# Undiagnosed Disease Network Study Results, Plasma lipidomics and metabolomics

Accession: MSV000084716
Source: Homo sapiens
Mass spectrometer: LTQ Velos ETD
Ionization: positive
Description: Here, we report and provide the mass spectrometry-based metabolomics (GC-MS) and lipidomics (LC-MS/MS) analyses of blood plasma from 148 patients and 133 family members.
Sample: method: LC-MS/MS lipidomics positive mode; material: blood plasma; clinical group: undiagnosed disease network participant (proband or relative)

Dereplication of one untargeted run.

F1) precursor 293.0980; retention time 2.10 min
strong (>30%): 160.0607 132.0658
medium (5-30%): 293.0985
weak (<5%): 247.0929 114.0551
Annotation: EDTA, O=C(O)CN(CCN(CC(=O)O)CC(=O)O)CC(=O)O; C10H16N2O8, [M+H]+. No standard was run. Class: Carboxylic acids and derivatives. Estimated probability 0.94.
Assigned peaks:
- 132.0658: C5H10NO3+
- 160.0607: C6H10NO4+ from *CCN(CC(=O)O)CC(=O)O
- 247.0929: C9H15N2O6+ (CH2O2 lost)
- 293.0985: C10H17N2O8+ (precursor)
Candidates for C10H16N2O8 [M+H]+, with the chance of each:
- EDTA, O=C(O)CN(CCN(CC(=O)O)CC(=O)O)CC(=O)O: 0.94
- not listed: 0.06

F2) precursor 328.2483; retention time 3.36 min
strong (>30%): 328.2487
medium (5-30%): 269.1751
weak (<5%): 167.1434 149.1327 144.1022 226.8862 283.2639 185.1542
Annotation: Composition C18H34NO4+; not identified further. Class: Fatty Acyls. Estimated probability 1.00.
Assigned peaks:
- 144.1022: C7H14NO2+
- 149.1327: C11H17+
- 167.1434: C11H19O+
- 269.1751: C15H25O4+ (C3H9N lost)
- 328.2487: C18H34NO4+ (precursor)

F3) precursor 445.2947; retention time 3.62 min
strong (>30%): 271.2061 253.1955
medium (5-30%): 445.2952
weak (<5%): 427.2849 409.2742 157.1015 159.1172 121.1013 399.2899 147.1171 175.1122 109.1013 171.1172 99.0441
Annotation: Composition C27H41O5+; not identified further. Class: Steroids and steroid derivatives. Estimated probability 1.00.
Assigned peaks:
- 253.1955: C19H25+
- 271.2061: C19H27O+
- 427.2849: C27H39O4+ (H2O lost)
- 445.2952: C27H41O5+ (precursor)

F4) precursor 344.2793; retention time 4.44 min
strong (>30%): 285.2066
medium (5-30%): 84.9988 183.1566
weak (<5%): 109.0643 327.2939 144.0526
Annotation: Composition C19H38NO4+; not identified further. Estimated probability 1.00.
Assigned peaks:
- 285.2066: C16H29O4+ (C3H9N lost)

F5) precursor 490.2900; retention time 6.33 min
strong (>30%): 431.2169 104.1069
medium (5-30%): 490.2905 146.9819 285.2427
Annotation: [M+Na]+ of LPC 14:0, C22H46NO7P. Estimated probability 0.97.
Assigned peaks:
- 104.1069: C5H14NO+
- 146.9819: C2H5NaO4P+
- 285.2427: C17H33O3+
- 431.2169: C19H37NaO7P+ (C3H9N lost)
- 490.2905: C22H46NNaO7P+ (precursor)

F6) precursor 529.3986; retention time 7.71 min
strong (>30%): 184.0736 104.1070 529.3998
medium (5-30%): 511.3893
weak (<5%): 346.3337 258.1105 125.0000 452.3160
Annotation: Precursor ion composition C32H53N2O4+; no structure assigned.
Assigned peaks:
- 104.1070: C5H14NO+
- 184.0736: C9H12O4+•
- 511.3893: C32H51N2O3+ (H2O lost)
- 529.3998: C32H53N2O4+ (precursor)

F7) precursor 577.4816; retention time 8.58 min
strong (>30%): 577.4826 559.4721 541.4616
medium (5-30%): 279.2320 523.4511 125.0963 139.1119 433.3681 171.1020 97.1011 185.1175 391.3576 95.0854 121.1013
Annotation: Composition C36H65O5+; not identified further. Estimated probability 0.98.
Assigned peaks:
- 95.0854: C7H11+
- 97.1011: C7H13+
- 121.1013: C9H13+
- 125.0963: C8H13O+
- 139.1119: C9H15O+
- 171.1020: C9H15O3+
- 185.1175: C10H17O3+
- 279.2320: C18H31O2+
- 391.3576: C26H47O2+
- 433.3681: C28H49O3+
- 523.4511: C36H59O2+ (3 H2O lost)
- 541.4616: C36H61O3+ (2 H2O lost)
- 559.4721: C36H63O4+ (H2O lost)
- 577.4826: C36H65O5+ (precursor)

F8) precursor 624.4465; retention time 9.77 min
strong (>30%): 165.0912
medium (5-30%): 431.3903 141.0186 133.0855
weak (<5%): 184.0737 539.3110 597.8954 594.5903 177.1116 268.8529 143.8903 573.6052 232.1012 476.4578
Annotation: Ion C35H62NO8+, likely [M+NH4]+ of C35H58O8; structure open. Class: Prenol lipids. Estimated probability 0.95.
Assigned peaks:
- 141.0186: C6H5O4+
- 165.0912: C10H13O2+
- 431.3903: C29H51O2+
Candidates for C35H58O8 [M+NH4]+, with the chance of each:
- Cc1c(C)c2c(c(C)c1OC1OC(C(=O)O)C(O)C(O)C1O)CCC(C)(CCCC(C)CCCC(C)CCCC(C)C)O2 (in silico): 0.21
- not listed: 0.79

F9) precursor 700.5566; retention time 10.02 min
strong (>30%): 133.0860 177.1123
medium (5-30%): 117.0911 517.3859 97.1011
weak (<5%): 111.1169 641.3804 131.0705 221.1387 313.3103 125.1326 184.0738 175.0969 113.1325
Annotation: Ion C36H78NO11+, likely [M+NH4]+ of C36H74O11; structure open. Class: Organooxygen compounds. Estimated probability 0.99.
Assigned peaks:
- 97.1011: C7H13+
- 111.1169: C8H15+
- 117.0911: C6H13O2+
- 131.0705: C6H11O3+
- 133.0860: C6H13O3+
- 177.1123: C8H17O4+
- 221.1387: C10H21O5+
Candidates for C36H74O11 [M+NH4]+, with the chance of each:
- CCCCCCCCCCCCCCCCOCCOCCOCCOCCOCCOCCOCCOCCOCCOCCO: 0.50
- not listed: 0.50

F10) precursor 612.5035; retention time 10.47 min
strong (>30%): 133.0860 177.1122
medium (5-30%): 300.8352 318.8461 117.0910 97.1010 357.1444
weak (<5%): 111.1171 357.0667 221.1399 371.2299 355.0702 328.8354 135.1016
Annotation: Ion C32H70NO9+, likely [M+NH4]+ of C32H66O9; structure open. Class: Organooxygen compounds. Estimated probability 0.92.
Assigned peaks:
- 97.1010: C7H13+
- 111.1171: C8H15+
- 117.0910: C6H13O2+
Candidates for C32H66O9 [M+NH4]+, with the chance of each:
- CCCCCCCCCCCCCCCCOCCOCCOCCOCCOCCOCCOCCOCCO: 0.50
- not listed: 0.50

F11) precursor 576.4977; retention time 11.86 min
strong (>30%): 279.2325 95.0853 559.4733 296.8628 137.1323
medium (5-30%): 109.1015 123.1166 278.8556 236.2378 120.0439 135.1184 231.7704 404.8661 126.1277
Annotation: Composition C36H66NO4+; not identified further. Estimated probability 0.96.
Assigned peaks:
- 95.0853: C7H11+
- 109.1015: C8H13+
- 120.0439: C7H6NO+
- 123.1166: C9H15+
- 126.1277: C8H16N+
- 137.1323: C10H17+
- 236.2378: C16H30N+
- 279.2325: C18H31O2+
- 559.4733: C36H63O4+ (NH3 lost)

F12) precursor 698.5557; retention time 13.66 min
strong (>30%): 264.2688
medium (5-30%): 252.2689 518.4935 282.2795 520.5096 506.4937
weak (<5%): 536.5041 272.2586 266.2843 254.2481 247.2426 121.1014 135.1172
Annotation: Head-group and chain ions give hexosylceramide: HexCer 18:1;O2/16:1, C40H75NO8, [M+H]+.
Assigned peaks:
- 252.2689: C17H34N+
- 264.2688: C18H34N+
- 282.2795: C18H36NO+
- 506.4937: C33H64NO2+
- 518.4935: C34H64NO2+
- 520.5096: C34H66NO2+
- 536.5041: C34H66NO3+

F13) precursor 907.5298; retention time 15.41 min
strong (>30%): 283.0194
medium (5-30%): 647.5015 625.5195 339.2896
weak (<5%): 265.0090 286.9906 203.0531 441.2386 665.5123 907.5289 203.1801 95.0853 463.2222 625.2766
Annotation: Ion C47H81NaO13P+, likely [M+Na]+ of C47H81O13P; structure open. Class: Glycerophospholipids. Estimated probability 0.98.
Assigned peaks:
- 265.0090: C6H11NaO8P+
- 283.0194: C6H13NaO9P+
- 339.2896: C21H39O3+
- 907.5289: C47H81NaO13P+ (precursor)

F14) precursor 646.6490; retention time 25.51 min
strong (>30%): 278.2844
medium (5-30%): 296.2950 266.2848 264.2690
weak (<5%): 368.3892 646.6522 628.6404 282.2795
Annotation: Composition C43H84NO2+; not identified further. Class: Sphingolipids. Estimated probability 0.99.
Assigned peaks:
- 264.2690: C18H34N+
- 266.2848: C18H36N+
- 278.2844: C19H36N+
- 296.2950: C19H38NO+
- 646.6522: C43H84NO2+ (precursor)

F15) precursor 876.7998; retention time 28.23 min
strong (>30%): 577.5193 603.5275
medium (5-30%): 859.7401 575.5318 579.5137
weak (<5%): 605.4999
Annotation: Ion C55H106NO6+, likely [M+NH4]+ of C55H102O6; structure open. Class: Glycerolipids. Estimated probability 1.00.
Assigned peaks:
- 577.5193: C37H69O4+
